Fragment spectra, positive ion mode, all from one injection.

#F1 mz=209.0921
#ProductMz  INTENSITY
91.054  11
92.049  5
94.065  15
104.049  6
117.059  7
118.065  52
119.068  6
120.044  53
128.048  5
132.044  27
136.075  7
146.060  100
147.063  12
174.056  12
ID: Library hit: Kynurenine; C10H12N2O3; [M+H]+; Nc1ccccc1C(=O)CC(N)C(=O)O. Regioisomers cannot be ruled out by MS2. Observed at 30 s.
Peak formulas, by exact mass: 91.054 C7H7+ | 92.049 C6H6N+ (piece *c1ccccc1N) | 94.065 C6H8N+ (piece *c1ccccc1N) | 104.049 C7H6N+ | 118.065 C8H8N+ loss of C2H5NO3 | 120.044 C7H6NO+ (piece *C(=O)c1ccccc1N) | 132.044 C8H6NO+ loss of C2H7NO2 | 136.075 C8H10NO+ (piece *CC(=O)c1ccccc1N) | 146.060 C9H8NO+ loss of CH5NO2 | 174.056 C10H8NO2+ loss of H2O + NH3

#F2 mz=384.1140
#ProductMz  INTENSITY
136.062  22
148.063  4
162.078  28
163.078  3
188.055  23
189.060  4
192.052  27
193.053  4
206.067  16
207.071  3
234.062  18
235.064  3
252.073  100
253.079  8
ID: Putatively S-N6-succinyladenosine (C14H17N5O8, [M+H]+): OC1C(CO)OC(n2cnc3c(NC(CC(=O)O)C(=O)O)ncnc32)C1O. Observed at 36 s.
Peak formulas, by exact mass: 136.062 C5H6N5+ protonated adenine | 162.078 C7H8N5+ | 188.055 C7H10NO5+ | 192.052 C7H6N5O2+ | 234.062 C9H8N5O3+ | 252.073 C9H10N5O4+ (piece *n1cnc2c(NC(CC(=O)O)C(=O)O)ncnc21)

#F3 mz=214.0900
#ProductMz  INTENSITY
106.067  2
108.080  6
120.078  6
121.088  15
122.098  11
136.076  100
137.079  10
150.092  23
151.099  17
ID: C10H16NO2S+; most likely C10H15NO2S as [M+H]+. No structure assigned. Likely class: Pyridines and derivatives. Confidence 0.97. Observed at 43 s.
Peak formulas, by exact mass: 108.080 C7H10N+ | 121.088 C8H11N+• | 136.076 C8H10NO+ loss of C2H6OS | 150.092 C9H12NO+ loss of CH4OS | 151.099 C9H13NO+•
Chance of each structure for C10H15NO2S [M+H]+: 4-methoxy-3,5-dimethyl-2-(methylsulfinylmethyl)pyridine, COc1c(C)cnc(CS(C)=O)c1C 36% | other 64%

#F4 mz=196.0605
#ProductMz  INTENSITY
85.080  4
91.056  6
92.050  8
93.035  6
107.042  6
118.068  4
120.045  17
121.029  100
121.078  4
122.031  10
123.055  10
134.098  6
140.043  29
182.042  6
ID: C9H10NO4+; most likely C9H9NO4 as [M+H]+. No structure assigned. Confidence 0.94. Observed at 47 s.
Peak formulas, by exact mass: 92.050 C6H6N+ | 120.045 C7H6NO+ loss of C2H4O3 | 121.029 C7H5O2+ loss of C2H5NO2
Chance of each structure for C9H9NO4 [M+H]+: 2-(methylcarbamoyloxy)benzoic acid, CNC(=O)Oc1ccccc1C(=O)O 10% | Salicyluric acid, O=C(O)CNC(=O)c1ccccc1O 4% | other 86%

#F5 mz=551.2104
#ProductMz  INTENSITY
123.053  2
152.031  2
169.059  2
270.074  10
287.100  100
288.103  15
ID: Composition C26H32N4NaO8+; not identified further. Likely class: Carboxylic acids and derivatives. Confidence 0.99. Observed at 91 s.
Peak formulas, by exact mass: 270.074 C13H13NNaO4+

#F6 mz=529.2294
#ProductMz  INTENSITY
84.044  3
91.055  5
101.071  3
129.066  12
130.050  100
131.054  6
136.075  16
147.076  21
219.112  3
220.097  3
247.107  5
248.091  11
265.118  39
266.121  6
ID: Composition C26H33N4O8+; not identified further. Likely class: Carboxylic acids and derivatives. Confidence 1.00. Observed at 97 s.
Peak formulas, by exact mass: 129.066 C5H9N2O2+ | 130.050 C5H8NO3+ | 136.075 C8H10NO+ | 147.076 C5H11N2O3+ | 247.107 C13H15N2O3+ | 248.091 C13H14NO4+ | 265.118 C13H17N2O4+
Chance of each structure for C13H16N2O4 [2M+H]+: Phenylacetylglutamine, NC(=O)CCC(NC(=O)Cc1ccccc1)C(=O)O 30% | other 70%

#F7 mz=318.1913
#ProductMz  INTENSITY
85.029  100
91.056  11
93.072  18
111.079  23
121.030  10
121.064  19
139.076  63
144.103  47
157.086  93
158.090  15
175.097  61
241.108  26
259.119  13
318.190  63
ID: acylcarnitine; CAR 8:1;O2; C15H27NO6; [M+H]+. Observed at 147 s.
Peak formulas, by exact mass: 85.029 C4H5O2+ | 121.064 C8H9O+ | 139.076 C8H11O2+ | 144.103 C7H14NO2+ | 157.086 C8H13O3+ | 175.097 C8H15O4+ | 241.108 C12H17O5+ loss of C3H11NO | 318.190 C15H28NO6+ (precursor)

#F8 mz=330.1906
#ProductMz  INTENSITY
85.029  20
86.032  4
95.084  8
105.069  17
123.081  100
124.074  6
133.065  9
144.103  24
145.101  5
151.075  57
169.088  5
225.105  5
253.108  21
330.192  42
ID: Composition C16H28NO6+; not identified further. Likely class: Fatty Acyls. Confidence 1.00. Observed at 157 s.
Peak formulas, by exact mass: 85.029 C4H5O2+ | 105.069 C8H9+ | 123.081 C8H11O+ | 133.065 C9H9O+ | 145.101 C11H13+ | 151.075 C9H11O2+ | 253.108 C13H17O5+ loss of C3H11NO | 330.192 C16H28NO6+ (precursor)

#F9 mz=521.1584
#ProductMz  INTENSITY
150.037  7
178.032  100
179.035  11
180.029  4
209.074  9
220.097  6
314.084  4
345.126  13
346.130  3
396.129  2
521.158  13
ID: C24H29N2O9S+; most likely C24H28N2O9S as [M+H]+. No structure assigned. Likely class: Benzothiazepines. Confidence 0.96. Observed at 173 s.
Peak formulas, by exact mass: 150.037 C8H8NS+ | 178.032 C9H8NOS+ | 209.074 C10H13N2OS+ | 220.097 C12H14NO3+ | 314.084 C17H16NO3S+ | 345.126 C18H21N2O3S+ | 521.158 C24H29N2O9S+ (precursor)
Chance of each structure for C24H28N2O9S [M+H]+: CNCCN1C(=O)C(OC2OC(C(=O)O)C(O)C(O)C2O)C(c2ccc(O)cc2)Sc2ccccc21 (in silico) 20% | CNCCN1C(=O)C(O)C(c2ccc(OC3OC(C(=O)O)C(O)C(O)C3O)cc2)Sc2ccccc21 (in silico) 4% | other 76%

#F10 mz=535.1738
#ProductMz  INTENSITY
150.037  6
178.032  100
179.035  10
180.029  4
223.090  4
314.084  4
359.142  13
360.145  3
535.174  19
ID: C25H31N2O9S+; most likely C25H30N2O9S as [M+H]+. No structure assigned. Likely class: Benzothiazepines. Confidence 0.95. Observed at 174 s.
Peak formulas, by exact mass: 150.037 C8H8NS+ | 178.032 C9H8NOS+ | 359.142 C19H23N2O3S+ | 535.174 C25H31N2O9S+ (precursor)
Chance of each structure for C25H30N2O9S [M+H]+: CN(C)CCN1C(=O)C(OC2OC(C(=O)O)C(O)C(O)C2O)C(c2ccc(O)cc2)Sc2ccccc21 (in silico) 16% | other 84%

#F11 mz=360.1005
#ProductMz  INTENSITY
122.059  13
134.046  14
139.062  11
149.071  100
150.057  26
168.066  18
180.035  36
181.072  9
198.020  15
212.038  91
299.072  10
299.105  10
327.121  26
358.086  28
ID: C17H17N3O4S, [M+H]+: Omeprazole sulfide 5-carboxylic acid or an isomer (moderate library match). COc1ccc2[nH]c(SCc3ncc(C(=O)O)c(OC)c3C)nc2c1. Observed at 185 s.
Peak formulas, by exact mass: 122.059 C7H8NO+ | 149.071 C8H9N2O+ | 180.035 C8H8N2OS+• | 212.038 C9H10NO3S+ | 327.121 C17H17N3O4+•

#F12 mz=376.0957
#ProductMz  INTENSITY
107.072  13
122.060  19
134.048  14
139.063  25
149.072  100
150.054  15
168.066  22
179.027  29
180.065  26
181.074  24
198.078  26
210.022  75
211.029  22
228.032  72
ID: Level 3: C17H17N3O5S | [M+H]+ | Cc1c(CS(=O)c2nc3cc(OC)ccc3[nH]2)ncc(C(=O)O)c1OC or isomer. Observed at 186 s.
Peak formulas, by exact mass: 134.048 C7H6N2O+• | 149.072 C8H9N2O+ | 150.054 C8H8NO2+ | 168.066 C8H10NO3+ | 179.027 C8H7N2OS+ | 180.065 C9H10NO3+ | 181.074 C9H11NO3+• | 210.022 C9H8NO3S+ | 228.032 C9H10NO4S+

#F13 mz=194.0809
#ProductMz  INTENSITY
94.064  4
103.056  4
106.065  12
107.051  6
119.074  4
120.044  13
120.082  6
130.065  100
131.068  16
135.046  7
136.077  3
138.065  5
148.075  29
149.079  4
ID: Composition C10H12NO3+; not identified further. This ion alone may not settle the call. Confidence 0.98. Observed at 189 s.
Peak formulas, by exact mass: 106.065 C7H8N+ loss of C3H4O3 | 120.044 C7H6NO+ loss of C3H6O2 | 120.082 C8H10N+ loss of C2H2O3 | 130.065 C9H8N+ loss of CH2O2 + H2O | 148.075 C9H10NO+ loss of CH2O2

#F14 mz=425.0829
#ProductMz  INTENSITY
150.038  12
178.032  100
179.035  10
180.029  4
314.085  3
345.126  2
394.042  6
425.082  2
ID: C18H21N2O6S2+; most likely C18H20N2O6S2 as [M+H]+. No structure assigned. Confidence 0.90. Observed at 194 s.
Peak formulas, by exact mass: 150.038 C8H8NS+ | 178.032 C9H8NOS+ | 394.042 C17H16NO6S2+ loss of CH5N | 425.082 C18H21N2O6S2+ (precursor)
Chance of each structure for C18H20N2O6S2 [M+H]+: CNCCN1C(=O)C(OS(=O)(=O)O)C(c2ccc(O)cc2)Sc2ccccc21 (in silico) 20% | CNCCN1C(=O)C(O)C(c2ccc(OS(=O)(=O)O)cc2)Sc2ccccc21 (in silico) 3% | other 77%

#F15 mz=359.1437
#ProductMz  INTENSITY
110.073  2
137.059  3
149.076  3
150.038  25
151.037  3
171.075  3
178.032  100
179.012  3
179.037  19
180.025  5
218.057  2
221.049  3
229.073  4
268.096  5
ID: C19H23N2O3S+; most likely C19H22N2O3S as [M+H]+. No structure assigned. Confidence 0.91. Observed at 200 s.
Peak formulas, by exact mass: 150.038 C8H8NS+ | 178.032 C9H8NOS+ | 268.096 C16H14NO3+ loss of C3H9NS
Chance of each structure for C19H22N2O3S [M+H]+: CNCCN1C(=O)C(O)C(c2ccc(OC)cc2)Sc2ccccc21 50% | Deacetyl-O-demethyldiltiazem, CN(C)CCN1C(=O)C(O)C(c2ccc(O)cc2)Sc2ccccc21 24% | other 26%

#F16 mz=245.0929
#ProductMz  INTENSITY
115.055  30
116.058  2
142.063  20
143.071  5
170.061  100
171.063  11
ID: C13H13N2O3+; most likely C13H12N2O3 as [M+H]+. No structure assigned. Confidence 1.00. Observed at 201 s.
Peak formulas, by exact mass: 115.055 C9H7+ | 170.061 C11H8NO+ loss of C2H5NO2
Chance of each structure for C13H12N2O3 [M+H]+: Indolyl-3-acryloylglycine, O=C(O)CNC(=O)C=Cc1c[nH]c2ccccc12 30% | 2-[3-(1H-indol-2-yl)prop-2-enoylamino]acetic acid, O=C(O)CNC(=O)C=Cc1cc2ccccc2[nH]1 18% | other 52%

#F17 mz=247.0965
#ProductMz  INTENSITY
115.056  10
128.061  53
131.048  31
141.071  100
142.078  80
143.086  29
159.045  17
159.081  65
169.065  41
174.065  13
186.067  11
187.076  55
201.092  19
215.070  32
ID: C14H15O4+; most likely C14H14O4 as [M+H]+. No structure assigned. Confidence 0.80. Observed at 211 s.
Peak formulas, by exact mass: 128.061 C10H8+• | 131.048 C9H7O+ | 141.071 C11H9+ | 142.078 C11H10+• | 143.086 C11H11+ | 159.045 C10H7O2+ loss of C4H8O2 | 159.081 C11H11O+ loss of C3H4O3 | 169.065 C12H9O+ loss of C2H6O3 | 186.067 C12H10O2+• | 187.076 C12H11O2+ loss of C2H4O2 | 215.070 C13H11O3+ loss of CH4O

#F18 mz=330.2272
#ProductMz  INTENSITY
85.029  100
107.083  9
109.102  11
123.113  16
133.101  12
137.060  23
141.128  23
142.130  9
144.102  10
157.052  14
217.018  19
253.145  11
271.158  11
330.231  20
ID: [M+H]+ of CAR 10:1;O, C17H31NO5 (rule-based lipid annotation). Only the carbons, unsaturation and extra oxygens of the chain are known. Observed at 216 s.
Peak formulas, by exact mass: 85.029 C4H5O2+ | 109.102 C8H13+ | 133.101 C10H13+ | 137.060 C8H9O2+ | 141.128 C9H17O+ | 144.102 C7H14NO2+ | 253.145 C14H21O4+ loss of C3H11NO | 330.231 C17H32NO5+ (precursor)

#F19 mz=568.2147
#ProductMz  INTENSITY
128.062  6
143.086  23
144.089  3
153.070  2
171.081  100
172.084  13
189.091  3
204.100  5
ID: Composition C28H33F3NO8+; not identified further. Likely class: Organooxygen compounds. Confidence 0.99. Observed at 224 s.
Peak formulas, by exact mass: 143.086 C11H11+ | 204.100 C10H13F3N+

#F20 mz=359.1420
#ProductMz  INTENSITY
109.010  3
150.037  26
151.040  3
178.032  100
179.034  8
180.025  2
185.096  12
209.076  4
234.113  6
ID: C19H23N2O3S+; most likely C19H22N2O3S as [M+H]+. No structure assigned. Likely class: Benzothiazepines. Confidence 0.94. Observed at 229 s.
Peak formulas, by exact mass: 150.037 C8H8NS+ | 178.032 C9H8NOS+ | 185.096 C13H13O+ | 234.113 C13H16NO3+
Chance of each structure for C19H22N2O3S [M+H]+: Deacetyl-O-demethyldiltiazem, CN(C)CCN1C(=O)C(O)C(c2ccc(O)cc2)Sc2ccccc21 50% | CNCCN1C(=O)C(O)C(c2ccc(OC)cc2)Sc2ccccc21 10% | other 40%

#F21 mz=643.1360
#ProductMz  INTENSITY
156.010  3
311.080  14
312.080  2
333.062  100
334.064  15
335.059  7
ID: Composition C24H28N8NaO8S2+; not identified further. Likely class: Benzene and substituted derivatives. Confidence 1.00. Observed at 230 s.

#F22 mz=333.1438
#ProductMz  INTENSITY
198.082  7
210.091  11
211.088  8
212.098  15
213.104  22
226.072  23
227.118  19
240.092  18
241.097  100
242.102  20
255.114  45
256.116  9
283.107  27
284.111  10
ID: C17H21N2O5+; most likely C17H20N2O5 as [M+H]+. No structure assigned. Confidence 0.92. Observed at 234 s.
Peak formulas, by exact mass: 210.091 C14H12NO+ | 226.072 C10H12NO5+ | 227.118 C14H15N2O+ | 241.097 C14H13N2O2+ loss of C3H8O3 | 255.114 C15H15N2O2+ loss of C2H6O3 | 283.107 C16H15N2O3+ loss of CH6O2

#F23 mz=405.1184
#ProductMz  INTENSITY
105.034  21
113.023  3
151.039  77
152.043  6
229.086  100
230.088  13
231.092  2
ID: C20H21O9+; most likely C20H20O9 as [M+H]+. No structure assigned. Confidence 0.99. Observed at 236 s.
Peak formulas, by exact mass: 105.034 C7H5O+ | 151.039 C8H7O3+ | 229.086 C14H13O3+
Chance of each structure for C20H20O9 [M+H]+: COc1ccc(C(=O)c2ccccc2)c(OC2OC(C(=O)O)C(O)C(O)C2O)c1 (in silico) 20% | other 80%

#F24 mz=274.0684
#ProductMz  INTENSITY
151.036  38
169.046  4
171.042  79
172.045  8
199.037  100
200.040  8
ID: Composition C12H11F3NO3+; not identified further. Confidence 0.95. Observed at 260 s.
Peak formulas, by exact mass: 169.046 C9H7F2O+ | 171.042 C9H6F3+ | 199.037 C10H6F3O+ loss of C2H5NO2

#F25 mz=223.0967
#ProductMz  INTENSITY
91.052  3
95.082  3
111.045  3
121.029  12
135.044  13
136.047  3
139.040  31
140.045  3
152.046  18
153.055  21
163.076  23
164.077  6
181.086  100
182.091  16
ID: Composition C12H15O4+; not identified further. Likely class: Fatty Acyls. Confidence 1.00. Observed at 277 s.
Peak formulas, by exact mass: 121.029 C7H5O2+ | 135.044 C8H7O2+ loss of C4H8O2 | 139.040 C7H7O3+ loss of C5H8O | 152.046 C8H8O3+• | 153.055 C8H9O3+ loss of C4H6O | 163.076 C10H11O2+ loss of C2H4O2 | 181.086 C10H13O3+ loss of C2H2O
Chance of each structure for C12H16O5 [M+H-H2O]+: CMPF, CCCc1oc(CCC(=O)O)c(C(=O)O)c1C 30% | other 70%

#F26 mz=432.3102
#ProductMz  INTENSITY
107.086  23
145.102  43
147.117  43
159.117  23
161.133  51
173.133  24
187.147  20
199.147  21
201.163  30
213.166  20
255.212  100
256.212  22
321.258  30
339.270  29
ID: Composition C26H42NO4+; not identified further. Confidence 1.00. Observed at 290 s.
Peak formulas, by exact mass: 107.086 C8H11+ | 145.102 C11H13+ | 147.117 C11H15+ | 159.117 C12H15+ | 161.133 C12H17+ | 173.133 C13H17+ | 201.163 C15H21+ | 255.212 C19H27+ | 321.258 C24H33+ | 339.270 C24H35O+ loss of C2H7NO3

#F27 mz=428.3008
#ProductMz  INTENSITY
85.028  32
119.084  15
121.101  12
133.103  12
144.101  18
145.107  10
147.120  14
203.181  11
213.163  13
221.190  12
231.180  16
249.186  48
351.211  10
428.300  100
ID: Fragments are those of a acylcarnitine. Mass fits CAR 16:2;O2, C23H41NO6, as [M+H]+. The places of the oxygens and of any double bond are not determined. Observed at 296 s.
Peak formulas, by exact mass: 85.028 C4H5O2+ | 121.101 C9H13+ | 213.163 C16H21+ | 221.190 C15H25O+ | 249.186 C16H25O2+ | 428.300 C23H42NO6+ (precursor)

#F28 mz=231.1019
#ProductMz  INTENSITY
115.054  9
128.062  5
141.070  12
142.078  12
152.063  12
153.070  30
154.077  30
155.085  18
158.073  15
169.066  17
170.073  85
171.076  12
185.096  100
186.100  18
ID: C14H15O3+; most likely C14H14O3 as [M+H]+. No structure assigned. Confidence 0.97. Observed at 298 s.
Peak formulas, by exact mass: 115.054 C9H7+ | 141.070 C11H9+ loss of C3H6O3 | 142.078 C11H10+• | 152.063 C12H8+• | 153.070 C12H9+ loss of C2H6O3 | 154.077 C12H10+• | 155.085 C12H11+ loss of C2H4O3 | 158.073 C11H10O+• | 169.066 C12H9O+ loss of C2H6O2 | 170.073 C12H10O+• | 185.096 C13H13O+ loss of CH2O2

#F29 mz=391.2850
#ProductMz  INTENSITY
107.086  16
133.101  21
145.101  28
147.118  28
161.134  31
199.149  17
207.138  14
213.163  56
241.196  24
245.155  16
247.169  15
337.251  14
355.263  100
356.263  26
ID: cholic acid, C24H40O5, [M+H-H2O]+, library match (level 2). SMILES C1(O)CC2CC(O)CCC2(C)C2CC(O)C3(C)C(C(C)CCC(=O)O)CCC3C12 Alternative with the same formula: Cygnocholic acid (CC(CCC(=O)O)C1CC(O)C2C3C(O)CC4CC(O)CCC4(C)C3CCC12C). Belongs to Lipids and lipid-like molecules > Steroids and steroid derivatives. Observed at 312 s.
Peak formulas, by exact mass: 107.086 C8H11+ | 133.101 C10H13+ | 145.101 C11H13+ | 161.134 C12H17+ | 207.138 C13H19O2+ | 213.163 C16H21+ | 241.196 C18H25+ | 245.155 C16H21O2+ | 247.169 C16H23O2+ | 355.263 C24H35O2+ loss of 2 H2O

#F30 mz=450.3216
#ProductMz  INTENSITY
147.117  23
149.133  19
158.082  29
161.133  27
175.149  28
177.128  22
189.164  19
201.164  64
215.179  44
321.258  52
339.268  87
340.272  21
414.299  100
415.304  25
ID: Composition C26H44NO5+; not identified further. Possibly formed in the source. Confidence 1.00. Observed at 319 s.
Peak formulas, by exact mass: 147.117 C11H15+ | 149.133 C11H17+ | 158.082 C7H12NO3+ | 161.133 C12H17+ | 175.149 C13H19+ | 177.128 C12H17O+ | 189.164 C14H21+ | 201.164 C15H21+ | 215.179 C16H23+ | 321.258 C24H33+ | 339.268 C24H35O+ | 414.299 C26H40NO3+ loss of 2 H2O

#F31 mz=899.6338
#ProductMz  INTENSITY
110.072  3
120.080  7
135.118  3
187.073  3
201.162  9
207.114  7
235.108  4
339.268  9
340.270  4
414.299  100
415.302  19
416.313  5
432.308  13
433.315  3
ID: Composition C52H87N2O10+; not identified further. Likely class: Steroids and steroid derivatives. Confidence 1.00. Observed at 320 s.
Peak formulas, by exact mass: 120.080 C8H10N+ | 207.114 C11H15N2O2+ | 235.108 C12H15N2O3+ | 339.268 C24H35O+ | 414.299 C26H40NO3+
Chance of each structure for C26H43NO5 [2M+H]+: Glycoursodeoxycholic acid, CC(CCC(=O)NCC(=O)O)C1CCC2C3C(O)CC4CC(O)CCC4(C)C3CCC12C 30% | glycodeoxycholic acid, CC(CCC(=O)NCC(=O)O)C1CCC2C3CCC4CC(O)CCC4(C)C3CC(O)C12C 6% | Glycohyodeoxycholic acid, CC(CCC(=O)NCC(=O)O)C1CCC2C3CC(O)C4CC(O)CCC4(C)C3CCC12C 5% | other 59%

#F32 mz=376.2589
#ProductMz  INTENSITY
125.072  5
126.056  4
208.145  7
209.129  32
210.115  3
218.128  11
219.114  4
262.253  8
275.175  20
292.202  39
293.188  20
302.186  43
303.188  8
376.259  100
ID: Composition C21H34N3O3+; not identified further. Likely class: Benzene and substituted derivatives. Confidence 0.94. Observed at 328 s.
Peak formulas, by exact mass: 125.072 C6H9N2O+ | 126.056 C6H8NO2+ | 208.145 C11H18N3O+ | 209.129 C11H17N2O2+ | 218.128 C12H16N3O+ | 262.253 C18H32N+ | 275.175 C16H23N2O2+ | 292.202 C16H26N3O2+ loss of C5H8O | 293.188 C19H23N3+• | 302.186 C17H24N3O2+ loss of C4H10O | 376.259 C21H34N3O3+ (precursor)

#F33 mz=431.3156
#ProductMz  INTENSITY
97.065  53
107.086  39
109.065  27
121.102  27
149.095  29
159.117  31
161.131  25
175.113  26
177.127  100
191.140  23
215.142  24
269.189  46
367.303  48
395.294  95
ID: [M+H]+ of C27H42O4: CC(CCCC(C)C1CCC2C3C(O)CC4=CC(=O)CCC4(C)C3CCC12C)C(=O)O. Likely class: Steroids and steroid derivatives. Confidence 0.91. Observed at 385 s.
Peak formulas, by exact mass: 97.065 C6H9O+ | 107.086 C8H11+ | 109.065 C7H9O+ | 121.102 C9H13+ | 159.117 C12H15+ | 177.127 C12H17O+ | 269.189 C19H25O+ | 395.294 C27H39O2+ loss of 2 H2O
Chance of each structure for C27H42O4 [M+H]+: CC(CCCC(C)C1CCC2C3C(O)CC4=CC(=O)CCC4(C)C3CCC12C)C(=O)O 91% | other 9%

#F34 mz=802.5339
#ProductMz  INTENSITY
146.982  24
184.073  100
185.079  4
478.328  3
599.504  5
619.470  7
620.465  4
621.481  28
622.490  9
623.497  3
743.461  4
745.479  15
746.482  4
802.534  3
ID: Composition C44H78NNaO8P+; not identified further. Likely class: Glycerophospholipids. Confidence 0.94. Observed at 531 s.
Peak formulas, by exact mass: 146.982 C2H5NaO4P+ | 743.461 C41H69NaO8P+ loss of C3H9N | 745.479 C41H71NaO8P+ loss of C3H7N | 802.534 C44H78NNaO8P+ (precursor)

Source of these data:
Source: Homo sapiens
Instrument: maXis
Material: plasma
Title: S aureus infection biomarkers
Repository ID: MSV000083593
